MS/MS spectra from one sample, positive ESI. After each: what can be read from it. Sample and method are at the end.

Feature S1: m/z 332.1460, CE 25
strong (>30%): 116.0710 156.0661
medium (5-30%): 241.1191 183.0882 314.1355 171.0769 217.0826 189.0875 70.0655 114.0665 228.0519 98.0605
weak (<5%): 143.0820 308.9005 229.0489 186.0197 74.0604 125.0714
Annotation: C13H22N3O7+; most likely C13H21N3O7 as [M+H]+. No structure assigned.
Assigned peaks: 70.0655 C4H8N+; 98.0605 C5H8NO+; 114.0665 C4H8N3O+; 116.0710 C5H10NO2+; 143.0820 C6H11N2O2+; 156.0661 C7H10NO3+; 171.0769 C7H11N2O3+; 189.0875 C7H13N2O4+; 217.0826 C8H13N2O5+; 241.1191 C11H17N2O4+ loss of C2H5NO3; 314.1355 C13H20N3O6+ loss of H2O

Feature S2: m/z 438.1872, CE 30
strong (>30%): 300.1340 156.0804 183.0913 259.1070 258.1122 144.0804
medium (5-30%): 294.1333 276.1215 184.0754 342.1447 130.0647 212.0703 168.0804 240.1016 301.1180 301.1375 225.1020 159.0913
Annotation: C20H28N3O8+; most likely C20H27N3O8 as [M+H]+. No structure assigned.
Assigned peaks: 130.0647 C9H8N+; 144.0804 C10H10N+; 156.0804 C11H10N+; 159.0913 C10H11N2+; 168.0804 C12H10N+; 183.0913 C12H11N2+; 184.0754 C12H10NO+; 212.0703 C13H10NO2+; 225.1020 C14H13N2O+; 240.1016 C15H14NO2+; 258.1122 C15H16NO3+; 294.1333 C15H20NO5+; 300.1340 C16H18N3O3+; 301.1180 C16H17N2O4+; 342.1447 C18H20N3O4+ loss of C2H8O4

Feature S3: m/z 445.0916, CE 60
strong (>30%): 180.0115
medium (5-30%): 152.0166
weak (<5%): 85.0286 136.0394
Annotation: Best formula C17H20N2O10S as [M+H]+; not identified further.
Assigned peaks: 85.0286 C4H5O2+; 152.0166 C7H6NOS+; 180.0115 C8H6NO2S+

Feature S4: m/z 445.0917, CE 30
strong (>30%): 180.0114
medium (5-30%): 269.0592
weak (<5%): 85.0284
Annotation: Ion C17H21N2O10S+; neutral C17H20N2O10S, RDBE 9; structure open.
Assigned peaks: 180.0114 C8H6NO2S+; 269.0592 C11H13N2O4S+

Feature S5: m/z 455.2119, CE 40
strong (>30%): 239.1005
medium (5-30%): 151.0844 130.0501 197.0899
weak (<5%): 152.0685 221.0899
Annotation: Composition C18H32N4NaO8+; not identified further.
Assigned peaks: 130.0501 C5H8NO3+; 151.0844 C6H12N2NaO+; 152.0685 C6H11NNaO2+; 197.0899 C7H14N2NaO3+; 239.1005 C9H16N2NaO4+

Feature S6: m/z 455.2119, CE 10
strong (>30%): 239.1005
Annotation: Composition C18H32N4NaO8+; not identified further.
Assigned peaks: 239.1005 C9H16N2NaO4+

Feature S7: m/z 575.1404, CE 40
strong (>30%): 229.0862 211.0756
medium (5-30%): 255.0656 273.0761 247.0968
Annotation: Formula only (level 4): C27H26O14, [M+H]+.
Assigned peaks: 211.0756 C14H11O2+; 229.0862 C14H13O3+; 247.0968 C14H15O4+; 255.0656 C15H11O4+; 273.0761 C15H13O5+

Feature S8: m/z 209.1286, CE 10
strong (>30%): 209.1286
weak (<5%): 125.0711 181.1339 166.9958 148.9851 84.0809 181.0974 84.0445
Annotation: Composition C11H17N2O2+; not identified further.
Assigned peaks: 84.0445 C4H6NO+; 84.0809 C5H10N+; 125.0711 C6H9N2O+ loss of C5H8O; 181.0974 C9H13N2O2+ loss of C2H4; 181.1339 C10H17N2O+ loss of CO; 209.1286 C11H17N2O2+ precursor

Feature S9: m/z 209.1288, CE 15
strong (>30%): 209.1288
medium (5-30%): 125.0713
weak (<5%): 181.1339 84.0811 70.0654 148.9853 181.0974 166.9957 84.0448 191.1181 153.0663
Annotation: Composition C11H17N2O2+; not identified further.
Assigned peaks: 70.0654 C4H8N+; 84.0448 C4H6NO+; 84.0811 C5H10N+; 125.0713 C6H9N2O+ loss of C5H8O; 153.0663 C7H9N2O2+ loss of C4H8; 181.0974 C9H13N2O2+ loss of C2H4; 181.1339 C10H17N2O+ loss of CO; 191.1181 C11H15N2O+ loss of H2O; 209.1288 C11H17N2O2+ precursor

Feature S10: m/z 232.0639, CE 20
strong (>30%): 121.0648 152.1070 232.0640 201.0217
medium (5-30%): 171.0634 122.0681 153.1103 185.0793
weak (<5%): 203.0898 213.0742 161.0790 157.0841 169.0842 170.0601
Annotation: [M+H]+ of C9H13NO4S: N-Methyltyramine sulfate, CNCCc1ccc(OS(=O)(=O)O)cc1. Likely class: Organic sulfuric acids and derivatives.
Structure candidates for C9H13NO4S [M+H]+, most likely first: N-Methyltyramine sulfate, CNCCc1ccc(OS(=O)(=O)O)cc1 (0.91); none of these (0.09)
Assigned peaks: 121.0648 C8H9O+; 152.1070 C9H14NO+ (*Oc1ccc(CCNC)cc1); 201.0217 C8H9O4S+ loss of CH5N; 232.0640 C9H14NO4S+ precursor

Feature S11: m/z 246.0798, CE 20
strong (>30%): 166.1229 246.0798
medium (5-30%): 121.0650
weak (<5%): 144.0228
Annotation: C10H16NO4S+; most likely C10H15NO4S as [M+H]+. No structure assigned.
Structure candidates for C10H15NO4S [M+H]+, most likely first: CN(C)CCc1ccc(OS(=O)(=O)O)cc1 (in silico) (0.15); CN(C)CCc1cccc(OS(=O)(=O)O)c1 (in silico) (0.08); none of these (0.77)
Assigned peaks: 121.0650 C8H9O+; 166.1229 C10H16NO+ loss of SO3; 246.0798 C10H16NO4S+ precursor

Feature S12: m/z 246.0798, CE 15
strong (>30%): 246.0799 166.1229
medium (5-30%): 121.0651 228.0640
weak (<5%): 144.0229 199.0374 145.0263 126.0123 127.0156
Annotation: C10H16NO4S+; most likely C10H15NO4S as [M+H]+. No structure assigned. Likely class: Organic sulfuric acids and derivatives.
Structure candidates for C10H15NO4S [M+H]+, most likely first: CN(C)CCc1ccc(OS(=O)(=O)O)cc1 (in silico) (0.15); CN(C)CCc1cccc(OS(=O)(=O)O)c1 (in silico) (0.08); none of these (0.77)
Assigned peaks: 121.0651 C8H9O+; 166.1229 C10H16NO+ loss of SO3; 246.0799 C10H16NO4S+ precursor

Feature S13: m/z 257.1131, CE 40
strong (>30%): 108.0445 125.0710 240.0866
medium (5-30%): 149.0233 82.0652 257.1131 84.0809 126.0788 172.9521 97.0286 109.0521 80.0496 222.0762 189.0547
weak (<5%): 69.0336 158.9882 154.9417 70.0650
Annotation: Composition C11H17N2O5+; not identified further.
Structure candidates for C11H16N2O5 [M+H]+, most likely first: 1-(beta-Ribofuranosyl)-1,4-dihydronicotinamide, NC(=O)C1=CN(C2OC(CO)C(O)C2O)C=CC1 (0.52); none of these (0.48)
Assigned peaks: 69.0336 C4H5O+; 70.0650 C4H8N+; 80.0496 C5H6N+; 82.0652 C5H8N+; 84.0809 C5H10N+; 97.0286 C5H5O2+; 108.0445 C6H6NO+; 125.0710 C6H9N2O+; 149.0233 C8H5O3+; 222.0762 C11H12NO4+ loss of H2O + NH3; 240.0866 C11H14NO5+ loss of NH3; 257.1131 C11H17N2O5+ precursor

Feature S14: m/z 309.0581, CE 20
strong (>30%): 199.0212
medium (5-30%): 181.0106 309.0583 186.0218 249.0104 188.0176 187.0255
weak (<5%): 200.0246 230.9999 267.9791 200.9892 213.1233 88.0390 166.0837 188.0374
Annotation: C12H14NaO8+; most likely C12H14O8 as [M+Na]+. No structure assigned.
Structure candidates for C12H14O8 [M+Na]+, most likely first: Quinol glucuronide, O=C(O)C1OC(Oc2ccc(O)cc2)C(O)C(O)C1O (0.10); Diphenol glucuronide, O=C(O)C1OC(Oc2ccccc2O)C(O)C(O)C1O (0.09); O=C(O)C1OC(Oc2cccc(O)c2)C(O)C(O)C1O (0.03); none of these (0.78)
Assigned peaks: 181.0106 C6H6NaO5+; 199.0212 C6H8NaO6+; 309.0583 C12H14NaO8+ precursor

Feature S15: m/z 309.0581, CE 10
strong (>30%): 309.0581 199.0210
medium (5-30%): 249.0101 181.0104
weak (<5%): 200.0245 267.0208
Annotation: C12H14NaO8+; most likely C12H14O8 as [M+Na]+. No structure assigned.
Structure candidates for C12H14O8 [M+Na]+, most likely first: Quinol glucuronide, O=C(O)C1OC(Oc2ccc(O)cc2)C(O)C(O)C1O (0.10); Diphenol glucuronide, O=C(O)C1OC(Oc2ccccc2O)C(O)C(O)C1O (0.09); O=C(O)C1OC(Oc2cccc(O)c2)C(O)C(O)C1O (0.03); none of these (0.78)
Assigned peaks: 181.0104 C6H6NaO5+; 199.0210 C6H8NaO6+; 309.0581 C12H14NaO8+ precursor

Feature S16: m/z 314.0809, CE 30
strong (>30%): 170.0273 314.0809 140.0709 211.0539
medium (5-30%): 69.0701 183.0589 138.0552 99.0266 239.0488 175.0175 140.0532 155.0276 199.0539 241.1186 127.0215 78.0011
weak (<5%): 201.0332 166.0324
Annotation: Ion formula probably C12H16N3O5S+.
Assigned peaks: 69.0701 C5H9+; 78.0011 CH4NOS+; 99.0266 C5H7S+; 127.0215 C6H7OS+; 138.0552 C7H8NO2+; 140.0532 C7H10NS+; 140.0709 C7H10NO2+; 155.0276 C6H7N2OS+; 166.0324 C8H8NOS+; 170.0273 C7H8NO2S+; 175.0175 C5H7N2O3S+; 183.0589 C8H11N2OS+; 199.0539 C8H11N2O2S+; 201.0332 C7H9N2O3S+; 211.0539 C9H11N2O2S+; 239.0488 C10H11N2O3S+ loss of C2H5NO2; 314.0809 C12H16N3O5S+ precursor

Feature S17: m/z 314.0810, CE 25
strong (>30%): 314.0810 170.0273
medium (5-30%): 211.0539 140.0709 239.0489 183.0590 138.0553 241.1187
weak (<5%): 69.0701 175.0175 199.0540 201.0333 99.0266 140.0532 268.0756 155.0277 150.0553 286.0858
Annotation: Composition C12H16N3O5S+; not identified further.
Assigned peaks: 69.0701 C5H9+; 99.0266 C5H7S+; 138.0553 C7H8NO2+; 140.0532 C7H10NS+; 140.0709 C7H10NO2+; 150.0553 C8H8NO2+; 155.0277 C6H7N2OS+; 170.0273 C7H8NO2S+; 175.0175 C5H7N2O3S+; 183.0590 C8H11N2OS+; 199.0540 C8H11N2O2S+; 201.0333 C7H9N2O3S+; 211.0539 C9H11N2O2S+; 239.0489 C10H11N2O3S+ loss of C2H5NO2; 268.0756 C11H14N3O3S+ loss of CH2O2; 286.0858 C11H16N3O4S+ loss of CO; 314.0810 C12H16N3O5S+ precursor

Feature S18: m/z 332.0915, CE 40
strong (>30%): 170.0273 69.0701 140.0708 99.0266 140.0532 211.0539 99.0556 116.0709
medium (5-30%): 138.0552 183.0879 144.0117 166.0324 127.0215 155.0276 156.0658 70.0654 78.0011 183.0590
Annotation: Ion formula probably C12H18N3O6S+.
Assigned peaks: 69.0701 C5H9+; 70.0654 C4H8N+; 78.0011 CH4NOS+; 99.0266 C5H7S+; 99.0556 C4H7N2O+; 116.0709 C5H10NO2+; 127.0215 C6H7OS+; 138.0552 C7H8NO2+; 140.0532 C7H10NS+; 140.0708 C7H10NO2+; 144.0117 C5H6NO2S+; 155.0276 C6H7N2OS+; 156.0658 C7H10NO3+; 166.0324 C8H8NOS+; 170.0273 C7H8NO2S+; 183.0590 C8H11N2OS+; 211.0539 C9H11N2O2S+

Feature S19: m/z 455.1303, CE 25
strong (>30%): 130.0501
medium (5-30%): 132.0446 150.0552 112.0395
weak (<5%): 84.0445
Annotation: Ion formula probably C19H23N2O11+.
Assigned peaks: 112.0395 C5H6NO2+; 130.0501 C5H8NO3+; 132.0446 C8H6NO+; 150.0552 C8H8NO2+

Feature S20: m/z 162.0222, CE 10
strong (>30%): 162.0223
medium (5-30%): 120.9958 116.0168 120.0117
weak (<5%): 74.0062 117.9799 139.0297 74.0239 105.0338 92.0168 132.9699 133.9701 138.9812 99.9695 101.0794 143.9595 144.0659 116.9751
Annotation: Composition C5H8NO3S+; not identified further. Likely class: Carboxylic acids and derivatives.
Assigned peaks: 74.0062 C2H4NS+ loss of C3H4O3; 74.0239 C2H4NO2+ loss of C3H4OS; 92.0168 C2H6NOS+ loss of C3H2O2; 116.0168 C4H6NOS+ loss of CH2O2; 120.0117 C3H6NO2S+ loss of C2H2O; 120.9958 C3H5O3S+ loss of C2H3N; 162.0223 C5H8NO3S+ precursor

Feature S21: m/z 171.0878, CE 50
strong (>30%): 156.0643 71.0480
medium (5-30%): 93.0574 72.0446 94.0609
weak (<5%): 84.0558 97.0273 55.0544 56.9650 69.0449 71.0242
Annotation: Composition C6H11N4O2+; not identified further.
Assigned peaks: 72.0446 C3H6NO+ loss of C3H5N3O; 84.0558 C3H6N3+ loss of C3H5NO2; 156.0643 C5H8N4O2+•

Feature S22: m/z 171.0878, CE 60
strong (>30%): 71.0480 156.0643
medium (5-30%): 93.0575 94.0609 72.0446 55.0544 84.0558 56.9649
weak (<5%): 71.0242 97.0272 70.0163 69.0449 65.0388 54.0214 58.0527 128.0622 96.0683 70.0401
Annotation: Composition C6H11N4O2+; not identified further.
Assigned peaks: 55.0544 C4H7+; 71.0242 C2H3N2O+; 72.0446 C3H6NO+ loss of C3H5N3O; 84.0558 C3H6N3+ loss of C3H5NO2; 156.0643 C5H8N4O2+•

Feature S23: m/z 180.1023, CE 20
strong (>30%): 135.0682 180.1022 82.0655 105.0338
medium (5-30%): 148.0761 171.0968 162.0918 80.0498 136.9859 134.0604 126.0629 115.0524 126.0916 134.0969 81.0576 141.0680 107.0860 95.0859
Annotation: Composition C10H14NO2+; not identified further.
Assigned peaks: 80.0498 C5H6N+; 82.0655 C5H8N+ loss of C5H6O2; 95.0859 C7H11+ loss of C3H3NO2; 105.0338 C7H5O+ loss of C3H9NO; 107.0860 C8H11+ loss of C2H3NO2; 126.0916 C7H12NO+ loss of C3H2O; 134.0604 C8H8NO+ loss of C2H6O; 134.0969 C9H12N+ loss of CH2O2; 135.0682 C8H9NO+•; 148.0761 C9H10NO+ loss of CH4O; 162.0918 C10H12NO+ loss of H2O; 180.1022 C10H14NO2+ precursor

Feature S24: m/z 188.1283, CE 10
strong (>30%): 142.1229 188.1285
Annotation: C9H18NO3+; most likely C9H17NO3 as [M+H]+. No structure assigned. Likely class: Carboxylic acids and derivatives.
Assigned peaks: 142.1229 C8H16NO+ loss of CH2O2; 188.1285 C9H18NO3+ precursor

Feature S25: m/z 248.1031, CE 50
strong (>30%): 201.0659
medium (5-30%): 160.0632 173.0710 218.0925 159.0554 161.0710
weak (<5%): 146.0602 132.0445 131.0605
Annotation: C12H14N3O3+; most likely C12H13N3O3 as [M+H]+. No structure assigned.
Assigned peaks: 159.0554 C9H7N2O+ loss of C3H7NO2; 160.0632 C9H8N2O+•; 161.0710 C9H9N2O+ loss of C3H5NO2; 173.0710 C10H9N2O+ loss of C2H5NO2; 201.0659 C11H9N2O2+ loss of CH5NO; 218.0925 C11H12N3O2+ loss of CH2O

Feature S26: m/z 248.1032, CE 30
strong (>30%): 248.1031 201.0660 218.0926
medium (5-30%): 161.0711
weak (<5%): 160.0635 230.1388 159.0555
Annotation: C12H14N3O3+; most likely C12H13N3O3 as [M+H]+. No structure assigned.
Assigned peaks: 161.0711 C9H9N2O+ loss of C3H5NO2; 201.0660 C11H9N2O2+ loss of CH5NO; 218.0926 C11H12N3O2+ loss of CH2O; 248.1031 C12H14N3O3+ precursor

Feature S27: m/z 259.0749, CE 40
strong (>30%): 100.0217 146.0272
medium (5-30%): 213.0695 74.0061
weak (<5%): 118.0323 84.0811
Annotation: Composition C10H15N2O4S+; not identified further. Likely class: Carboxylic acids and derivatives.
Assigned peaks: 74.0061 C2H4NS+; 100.0217 C4H6NS+; 118.0323 C4H8NOS+; 146.0272 C5H8NO2S+; 213.0695 C9H13N2O2S+ loss of CH2O2

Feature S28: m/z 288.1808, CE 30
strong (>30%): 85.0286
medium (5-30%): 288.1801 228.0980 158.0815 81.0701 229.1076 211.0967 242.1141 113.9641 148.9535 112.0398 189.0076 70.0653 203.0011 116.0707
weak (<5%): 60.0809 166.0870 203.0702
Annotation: Lipid: CAR 7:1;O (C14H25NO5, [M+H]+).
Assigned peaks: 60.0809 C3H10N+; 70.0653 C4H8N+; 81.0701 C6H9+; 85.0286 C4H5O2+; 112.0398 C5H6NO2+; 116.0707 C5H10NO2+; 158.0815 C7H12NO3+; 211.0967 C11H15O4+ loss of C3H11NO; 229.1076 C11H17O5+ loss of C3H9N; 288.1801 C14H26NO5+ precursor

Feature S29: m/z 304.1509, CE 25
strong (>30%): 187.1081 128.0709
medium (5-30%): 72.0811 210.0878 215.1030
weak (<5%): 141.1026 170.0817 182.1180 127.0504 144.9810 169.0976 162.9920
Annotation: C12H22N3O6+; most likely C12H21N3O6 as [M+H]+. No structure assigned.
Structure candidates for C12H21N3O6 [M+H]+, most likely first: Asp-Val-Ala, CC(NC(=O)C(NC(=O)C(N)CC(=O)O)C(C)C)C(=O)O (0.10); none of these (0.90)
Assigned peaks: 72.0811 C4H10N+; 128.0709 C6H10NO2+; 141.1026 C7H13N2O+; 187.1081 C8H15N2O3+; 210.0878 C9H12N3O3+ loss of C3H10O3; 215.1030 C9H15N2O4+ loss of C3H7NO2

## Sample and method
Study organism: Homo sapiens
Project: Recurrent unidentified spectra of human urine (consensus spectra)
